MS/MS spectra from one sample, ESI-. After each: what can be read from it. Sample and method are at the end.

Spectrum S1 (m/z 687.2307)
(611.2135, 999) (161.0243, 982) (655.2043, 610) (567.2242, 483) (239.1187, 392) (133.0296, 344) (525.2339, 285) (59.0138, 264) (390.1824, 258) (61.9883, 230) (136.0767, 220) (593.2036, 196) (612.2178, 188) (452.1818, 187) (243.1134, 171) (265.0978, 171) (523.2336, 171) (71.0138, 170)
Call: Precursor ion composition C34H30F3N8O5-; no structure assigned. CE 27.5.
Fragment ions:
  m/z 655.2043 C33H26F3N8O4- (CH4O lost)
  m/z 390.1824 C23H24N3O3-
  m/z 161.0243 C9H5O3-
  m/z 136.0767 C8H10NO-
  m/z 133.0296 C8H5O2-
  m/z 71.0138 C3H3O2-
  m/z 59.0138 C2H3O2-

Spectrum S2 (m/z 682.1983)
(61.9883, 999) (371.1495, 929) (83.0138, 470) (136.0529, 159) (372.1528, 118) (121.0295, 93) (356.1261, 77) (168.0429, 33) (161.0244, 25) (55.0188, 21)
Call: Not annotated. CE 27.5.

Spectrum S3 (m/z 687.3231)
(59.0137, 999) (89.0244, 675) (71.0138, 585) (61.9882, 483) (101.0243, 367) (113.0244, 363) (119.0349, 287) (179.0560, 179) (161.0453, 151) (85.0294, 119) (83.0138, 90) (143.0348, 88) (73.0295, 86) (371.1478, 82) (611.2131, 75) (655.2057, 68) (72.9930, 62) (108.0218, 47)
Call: Ion formula C33H51O15-; adduct and structure open. CE 27.5.
Fragment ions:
  m/z 179.0560 C6H11O6-
  m/z 161.0453 C6H9O5-
  m/z 143.0348 C6H7O4-
  m/z 119.0349 C4H7O4-
  m/z 113.0244 C5H5O3-
  m/z 101.0243 C4H5O3-
  m/z 89.0244 C3H5O3-
  m/z 85.0294 C4H5O2-
  m/z 83.0138 C4H3O2-
  m/z 73.0295 C3H5O2-
  m/z 72.9930 C2HO3-
  m/z 71.0138 C3H3O2-
  m/z 59.0137 C2H3O2-

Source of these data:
Species named by the depositors: Forsythia viridissima
MS platform: Q Exactive
Study: Reference metabolome of Forsythia viridissima, several tissues, redundant spectra removed
